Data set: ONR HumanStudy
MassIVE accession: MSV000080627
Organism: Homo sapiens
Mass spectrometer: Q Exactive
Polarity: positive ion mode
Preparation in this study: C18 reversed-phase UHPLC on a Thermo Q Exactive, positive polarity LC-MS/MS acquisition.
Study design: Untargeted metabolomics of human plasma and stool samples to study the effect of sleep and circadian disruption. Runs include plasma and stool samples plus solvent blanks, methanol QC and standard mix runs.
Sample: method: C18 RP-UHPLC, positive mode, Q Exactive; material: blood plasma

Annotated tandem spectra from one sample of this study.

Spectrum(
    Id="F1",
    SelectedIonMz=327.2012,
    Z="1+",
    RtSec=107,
    peakList=[(327.2045, 6, "C14H31O8+ precursor"), (286.9231, 8), (281.9179, 16), (264.9065, 6), (263.9044, 62), (177.1139, 6), (166.0875, 5), (136.0759, 66), (133.0862, 60, "C6H13O3+ from *CCOCCOCCO"), (122.9750, 5), (114.0688, 4), (89.0597, 100, "C4H9O2+ from *CCOCCO"), (75.9390, 4)]
)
Best structure, with high confidence: heptaethylene glycol, OCCOCCOCCOCCOCCOCCOCCO (C14H30O8, [M+H]+). Likely class: Organooxygen compounds.
Ranked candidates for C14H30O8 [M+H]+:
heptaethylene glycol, OCCOCCOCCOCCOCCOCCOCCO, p=0.93
something else, p=0.07

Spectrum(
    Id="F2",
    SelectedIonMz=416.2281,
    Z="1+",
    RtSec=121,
    peakList=[(416.2277, 39, "C20H34NO8+ precursor"), (228.1228, 4), (217.1264, 3), (216.1229, 28, "C10H18NO4+"), (203.1108, 11), (202.1075, 100, "C9H16NO4+"), (162.0760, 4, "C6H12NO4+"), (159.0650, 7, "C7H11O4+"), (145.0495, 19, "C6H9O4+"), (124.1202, 4), (123.1168, 34, "C9H15+"), (115.0390, 7, "C5H7O3+"), (102.0913, 6, "C5H12NO+"), (99.0440, 3), (84.0808, 8, "C5H10N+"), (81.0699, 10, "C6H9+"), (58.0655, 3)]
)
C20H34NO8+; most likely C20H33NO8 as [M+H]+. No structure assigned.

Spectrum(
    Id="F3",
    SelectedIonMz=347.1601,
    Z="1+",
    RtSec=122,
    peakList=[(347.1598, 94, "C18H23N2O5+ precursor"), (330.1576, 7), (329.1489, 25, "C18H21N2O4+ loss of H2O"), (316.1367, 21), (315.1329, 100, "C17H19N2O4+ loss of CH4O"), (315.0992, 4), (303.0252, 3), (288.1479, 3), (287.1377, 17, "C16H19N2O3+ loss of C2H4O2"), (275.1120, 2), (274.1345, 14), (274.1102, 16, "C18H14N2O+•"), (273.1227, 98, "C15H17N2O3+ loss of C3H6O2"), (256.1194, 6, "C12H18NO5+ loss of C6H5N"), (256.0984, 6), (255.1124, 27, "C15H15N2O2+ loss of C3H8O3"), (245.1308, 2), (228.1050, 8), (227.1214, 6), (113.1037, 2), (112.1003, 2)]
)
Ion formula C18H23N2O5+; adduct and structure open.

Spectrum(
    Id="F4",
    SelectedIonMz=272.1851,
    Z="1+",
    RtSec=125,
    peakList=[(272.1848, 61, "C14H26NO4+ precursor"), (250.9429, 6), (232.9278, 12), (214.9190, 2), (213.1120, 25, "C11H17O4+ loss of C3H9N"), (111.0813, 7, "C7H11O+ loss of C7H15NO3"), (86.0324, 6), (85.0284, 100, "C4H5O2+ loss of C10H21NO2"), (84.9607, 2), (83.0855, 11, "C6H11+ loss of C8H15NO4"), (83.0816, 2), (60.0812, 9, "C3H10N+")]
)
Fragments are those of a acylcarnitine. Mass fits CAR 7:1, C14H25NO4, as [M+H]+.

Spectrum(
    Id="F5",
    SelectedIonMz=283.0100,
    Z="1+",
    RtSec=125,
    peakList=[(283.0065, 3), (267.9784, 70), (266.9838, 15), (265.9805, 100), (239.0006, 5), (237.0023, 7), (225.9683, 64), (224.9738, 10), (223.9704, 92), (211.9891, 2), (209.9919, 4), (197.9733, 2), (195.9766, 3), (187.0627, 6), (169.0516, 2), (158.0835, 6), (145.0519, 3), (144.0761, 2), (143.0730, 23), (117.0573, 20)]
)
Unknown.

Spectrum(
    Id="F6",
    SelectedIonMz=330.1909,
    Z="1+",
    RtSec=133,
    peakList=[(330.1906, 100, "C16H28NO6+ precursor"), (308.9055, 4), (287.0603, 5), (268.9496, 4), (199.1549, 5), (198.1491, 70, "C11H20NO2+ loss of C5H8O4"), (175.1217, 6), (123.1170, 26, "C9H15+"), (116.0708, 39, "C5H10NO2+"), (100.0765, 21, "C5H10NO+"), (95.0860, 5, "C7H11+"), (86.0607, 6, "C4H8NO+"), (81.0705, 8, "C6H9+"), (76.0399, 5, "C2H6NO2+"), (74.0607, 8, "C3H8NO+"), (71.0861, 4, "C5H11+"), (70.0659, 7, "C4H8N+"), (60.0452, 5, "C2H6NO+"), (57.0705, 5, "C4H9+"), (56.0503, 20, "C3H6N+"), (50.9636, 3)]
)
Ion formula C16H28NO6+; adduct and structure open.

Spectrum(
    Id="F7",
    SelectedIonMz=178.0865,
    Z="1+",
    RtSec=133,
    peakList=[(178.0863, 16, "C10H12NO2+ precursor"), (155.9747, 3), (146.9616, 3), (133.0844, 11), (132.0809, 100, "C9H10N+ loss of CH2O2"), (128.9503, 3), (119.0492, 2), (116.0018, 2), (102.0550, 3), (97.9914, 3), (88.0215, 3), (56.9652, 6)]
)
C10H12NO2+; most likely C10H11NO2 as [M+H]+. No structure assigned.

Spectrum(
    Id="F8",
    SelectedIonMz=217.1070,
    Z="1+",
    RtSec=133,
    peakList=[(217.1068, 81, "C10H17O5+ precursor"), (200.1282, 10), (199.0968, 10, "C10H15O4+ loss of H2O"), (195.9435, 2), (194.9436, 21), (190.9627, 3), (176.9719, 7), (174.0845, 12), (173.0809, 99, "C8H13O4+ loss of C2H4O"), (172.9533, 8), (158.0812, 2), (156.0735, 12), (155.0702, 100, "C8H11O3+ loss of C2H6O2"), (129.0546, 27, "C6H9O3+ loss of C4H8O2"), (128.9509, 3), (127.0753, 4, "C7H11O2+ loss of C3H6O3"), (112.0473, 5), (111.0440, 62, "C6H7O2+ loss of C4H10O3"), (101.0597, 16, "C5H9O2+ loss of C5H8O3"), (89.0597, 16, "C4H9O2+ loss of C6H8O3"), (89.0232, 3), (87.0442, 4), (85.0648, 4), (83.0855, 2), (83.0492, 18, "C5H7O+ loss of C5H10O4"), (73.0284, 3), (55.0546, 8, "C4H7+ loss of C6H10O5")]
)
Ion formula C10H17O5+; adduct and structure open.

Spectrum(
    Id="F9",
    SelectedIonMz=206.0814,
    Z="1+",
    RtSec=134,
    peakList=[(206.0812, 55, "C11H12NO3+ precursor"), (189.0742, 18), (188.0706, 94, "C11H10NO2+ loss of H2O"), (184.9691, 13), (171.0652, 5), (170.0600, 33, "C11H8NO+ loss of 2 H2O"), (162.0092, 6), (161.0790, 13), (160.0756, 100, "C10H10NO+ loss of CH2O2"), (147.0633, 7), (146.0601, 65, "C9H8NO+ loss of C2H4O2"), (145.0861, 4), (144.0809, 14, "C10H10N+ loss of CH2O3"), (143.9969, 36), (141.9800, 5), (132.0808, 18, "C9H10N+ loss of C2H2O3"), (131.0707, 6), (130.0652, 72, "C9H8N+ loss of C2H4O3"), (125.9862, 15), (120.9823, 8), (119.0761, 6), (119.0694, 6), (118.0651, 85, "C8H8N+ loss of C3H4O3"), (116.0533, 3), (115.9654, 2), (102.9702, 18), (91.0432, 7), (84.9597, 78)]
)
C11H11NO3, [M+H]+: Indolelactic acid or an isomer (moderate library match). O=C(O)C(O)Cc1c[nH]c2ccccc12. Class: Organoheterocyclic compounds > Indoles and derivatives.

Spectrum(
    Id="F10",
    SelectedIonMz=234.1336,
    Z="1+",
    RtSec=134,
    peakList=[(218.1104, 14), (217.1070, 100, "C10H17O5+ loss of NH3"), (211.9307, 4), (199.0969, 6, "C10H15O4+ loss of H2O + NH3"), (189.0899, 3), (174.0845, 5), (173.0809, 46, "C8H13O4+ loss of C2H7NO"), (160.0606, 6, "C6H10NO4+ loss of C4H10O"), (156.0757, 4), (155.0703, 33, "C8H11O3+ loss of C2H9NO2"), (132.0673, 6), (129.0546, 9, "C6H9O3+ loss of C4H11NO2"), (111.0440, 21, "C6H7O2+ loss of C4H13NO3"), (102.0548, 16), (101.0601, 6, "C5H9O2+ loss of C5H11NO3"), (89.0606, 4, "C4H9O2+ loss of C6H11NO3"), (88.0224, 3), (83.0496, 3), (56.0503, 4)]
)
Ion formula C10H20NO5+; adduct and structure open.

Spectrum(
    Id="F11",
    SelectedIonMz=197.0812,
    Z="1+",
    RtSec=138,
    peakList=[(180.0760, 14), (179.0702, 100, "C10H11O3+ loss of H2O"), (176.0158, 13), (174.9859, 39), (158.0028, 21), (156.9676, 14), (155.1279, 12), (154.1227, 50), (152.0811, 9), (151.9624, 10), (151.0754, 89, "C9H11O2+ loss of CH2O2"), (144.9679, 22), (140.1451, 5), (138.1014, 9), (137.0963, 33), (137.0597, 53, "C8H9O2+ loss of C2H4O2"), (136.1132, 5), (133.9517, 16), (131.9754, 4), (126.9556, 33), (125.0027, 40), (123.0811, 4), (115.9651, 8), (113.9643, 5), (109.1020, 5, "C8H13+ loss of C2O4"), (109.0648, 16, "C7H9O+ loss of C3H4O3"), (106.9931, 11), (100.0761, 8), (95.0859, 8, "C7H11+ loss of C3H2O4"), (93.0704, 4), (91.0541, 42, "C7H7+ loss of C3H6O4"), (86.9737, 5), (74.9314, 5), (74.0966, 20), (58.0659, 12), (53.9398, 4)]
)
Ion formula C10H13O4+; adduct and structure open.
Ranked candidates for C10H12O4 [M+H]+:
6-[(E)-3-hydroxyprop-1-enyl]-4-methoxy-5-methylpyran-2-one, COc1cc(=O)oc(C=CCO)c1C, p=0.07
Xanthoxylin, COc1cc(O)c(C(C)=O)c(OC)c1, p=0.07
Curvulide B1, CC1OC(=O)C=CC(O)C=CC2OC12, p=0.03
something else, p=0.83

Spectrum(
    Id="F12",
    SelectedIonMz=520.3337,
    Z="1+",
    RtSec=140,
    peakList=[(503.3140, 4), (498.1340, 3), (453.7518, 2), (337.1204, 2), (312.3385, 2), (295.0624, 2), (283.1757, 3), (221.1415, 2), (184.0751, 3), (177.1123, 21, "C8H17O4+ from *CCOCCOCCOCCO"), (134.0899, 3), (133.0860, 71, "C6H13O3+ from *CCOCCOCCO"), (132.9183, 2), (131.0718, 2), (91.9262, 2), (90.0636, 4), (89.0596, 100, "C4H9O2+ from *CCOCCO"), (87.0443, 6, "C4H7O2+")]
)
[M+NH4]+, C22H46O12, C(COCCOCCOCCOCCOCCO)OCCOCCOCCOCCOCCO, undecaethylene glycol [level 2]. (Organic oxygen compounds > Organooxygen compounds)

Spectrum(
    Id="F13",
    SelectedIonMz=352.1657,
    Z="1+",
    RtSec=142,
    peakList=[(352.1652, 9, "C20H22N3O3+ precursor"), (206.1011, 4), (205.0973, 33, "C11H13N2O2+ from *NC(Cc1c[nH]c2ccccc12)C(=O)O"), (189.0743, 7), (188.0707, 55, "C11H10NO2+ from *C(Cc1c[nH]c2ccccc12)C(=O)O"), (175.0867, 5, "C10H11N2O+ loss of C10H11NO2"), (159.0938, 3), (146.0603, 5, "C9H8NO+"), (121.0844, 8), (120.0809, 100, "C8H10N+ phenylalanine immonium")]
)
Putatively H-phe-trp-oh (C20H21N3O3, [M+H]+): c1(CC(N)C(=O)NC(Cc2c[nH]c3ccccc23)C(=O)O)ccccc1. Class: Organic acids and derivatives / Carboxylic acids and derivatives.

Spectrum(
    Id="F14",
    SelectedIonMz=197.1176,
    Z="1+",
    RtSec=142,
    peakList=[(197.1174, 96, "C11H17O3+ precursor"), (180.1101, 16), (179.1066, 100, "C11H15O2+ loss of H2O"), (174.9857, 7), (162.0992, 4), (161.0960, 27, "C11H13O+ loss of 2 H2O"), (158.0025, 4), (156.9658, 2), (151.1116, 5, "C10H15O+ loss of CH2O2"), (144.9661, 5), (137.0962, 5, "C9H13O+ loss of C2H4O2"), (137.0598, 2, "C8H9O2+ loss of C3H8O"), (136.1204, 8), (135.1169, 56, "C10H15+ loss of CH2O3"), (134.1046, 5), (133.1012, 35, "C10H13+ loss of CH2O2 + H2O"), (126.9554, 7), (125.0026, 5), (123.0439, 2, "C7H7O2+ loss of C4H10O"), (121.0649, 5, "C8H9O+ loss of C3H8O2"), (119.0857, 4, "C9H11+ loss of C2H6O3"), (115.9641, 2), (109.1010, 3, "C8H13+ loss of C3H4O3"), (109.0646, 2, "C7H9O+ loss of C4H8O2"), (108.0889, 4), (107.0855, 33, "C8H11+ loss of C3H6O3"), (105.0696, 5, "C8H9+ loss of C3H8O3"), (95.0492, 3, "C6H7O+ loss of C5H10O2"), (93.0698, 11, "C7H9+ loss of C4H8O3"), (91.0541, 6, "C7H7+ loss of C4H10O3"), (74.0965, 4)]
)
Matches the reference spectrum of Loliolide. Formula C11H16O3, ion [M+H]+, structure CC1(C)CC(O)CC2(C)OC(=O)C=C12. (Benzofurans)

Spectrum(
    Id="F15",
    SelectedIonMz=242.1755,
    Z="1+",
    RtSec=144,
    peakList=[(215.0251, 11), (197.0151, 28), (196.9407, 6), (195.9449, 5), (133.9767, 6), (133.1013, 5, "C10H13+ loss of C3H11NO3"), (130.0865, 44, "C6H12NO2+ loss of C7H12O"), (123.1183, 25), (123.0812, 8, "C8H11O+ loss of C5H13NO2"), (113.0607, 8), (102.0914, 100, "C5H12NO+ loss of C8H12O2"), (95.0862, 10, "C7H11+ loss of C6H13NO3"), (91.0545, 6, "C7H7+ loss of C6H17NO3"), (86.0073, 5), (84.0815, 26, "C5H10N+ loss of C8H14O3"), (83.0865, 8, "C6H11+ loss of C7H13NO3"), (81.0704, 10, "C6H9+ loss of C7H15NO3"), (74.9095, 5), (67.0547, 5, "C5H7+ loss of C8H17NO3"), (62.0605, 7, "C2H8NO+ loss of C11H16O2")]
)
Ion formula C13H24NO3+; adduct and structure open.
Ranked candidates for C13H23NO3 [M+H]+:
1-(heptanoylamino)cyclopentane-1-carboxylic acid, CCCCCCC(=O)NC1(C(=O)O)CCCC1, p=0.10
something else, p=0.90

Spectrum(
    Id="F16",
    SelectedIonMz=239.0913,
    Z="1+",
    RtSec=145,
    peakList=[(239.0910, 31, "C12H15O5+ precursor"), (221.0806, 12, "C12H13O4+ loss of H2O"), (194.0893, 15), (193.0860, 100, "C11H13O3+ loss of CH2O2"), (180.0735, 13), (179.0701, 94, "C10H11O3+ loss of C2H4O2"), (177.0909, 2), (175.0753, 3), (165.0545, 6, "C9H9O3+ loss of C3H6O2"), (147.0803, 3)]
)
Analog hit: 3-hydroxy-4,6-nonadienoic acid | CCC=CC=CC(O)CC(=O)O | [M+H-H2O]+ | delta +86.0004 | +C3H2O3. That gives C12H15O5+. The formula is firmer than the structure.

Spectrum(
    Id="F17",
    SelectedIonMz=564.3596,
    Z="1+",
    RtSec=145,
    peakList=[(502.9998, 3), (355.7751, 3), (322.3305, 3), (217.2277, 3), (177.1120, 20, "C8H17O4+"), (175.0977, 4), (134.0906, 4), (133.0860, 65, "C6H13O3+"), (107.1334, 3), (93.0550, 2), (89.0597, 100, "C4H9O2+"), (87.0447, 10, "C4H7O2+"), (52.9672, 2)]
)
Formula C24H50O13, ion [M+NH4]+. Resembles dodecaethylene glycol (OCCOCCOCCOCCOCCOCCOCCOCCOCCOCCOCCOCCO) but not peak for peak; possibly an isomer. (Organic oxygen compounds / Organooxygen compounds)

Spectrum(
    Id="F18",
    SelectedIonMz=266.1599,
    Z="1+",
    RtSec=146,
    peakList=[(251.0591, 36), (249.1352, 6), (239.0915, 35), (223.0654, 6), (220.9087, 7), (218.1129, 17), (217.1068, 100, "C10H17O5+ loss of CH7NO"), (197.0816, 43), (193.1404, 6), (193.0886, 26), (187.0964, 70, "C9H15O4+ loss of C2H9NO2"), (186.1152, 28), (179.0725, 27), (173.0810, 37, "C8H13O4+ loss of C3H11NO2"), (172.0989, 20), (169.0490, 9), (162.0849, 8), (161.0807, 91, "C7H13O4+ loss of C4H11NO2"), (155.0722, 36), (151.0750, 50, "C9H11O2+ loss of C2H13NO4"), (143.0702, 73, "C7H11O3+ loss of C4H13NO3"), (136.0623, 12), (129.0545, 45, "C6H9O3+ loss of C5H15NO3"), (123.1176, 12, "C9H15+ loss of C2H9NO6"), (115.0754, 69, "C6H11O2+ loss of C5H13NO4"), (112.0484, 7), (111.0440, 97, "C6H7O2+ loss of C5H17NO4"), (102.0920, 7), (101.0606, 19, "C5H9O2+ loss of C6H15NO4"), (97.0656, 9, "C6H9O+ loss of C5H15NO5"), (95.0857, 7, "C7H11+ loss of C4H13NO6"), (89.0603, 6, "C4H9O2+ loss of C7H15NO4"), (87.0446, 9, "C4H7O2+ loss of C7H17NO4"), (81.0704, 8, "C6H9+ loss of C5H15NO6"), (73.0655, 6, "C4H9O+ loss of C7H15NO5"), (57.0705, 6, "C4H9+")]
)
C11H24NO6+; most likely C11H20O6 as [M+NH4]+. No structure assigned.
Ranked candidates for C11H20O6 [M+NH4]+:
O=C(O)CCCCCC(=O)OCCOCCO (in silico), p=0.09
6-O-[2-(2-hydroxyethoxy)ethyl] 1-O-methyl hexanedioate, COC(=O)CCCCC(=O)OCCOCCO (in silico), p=0.04
COCCOC(=O)CCCCC(=O)OCCO (in silico), p=0.03
something else, p=0.84
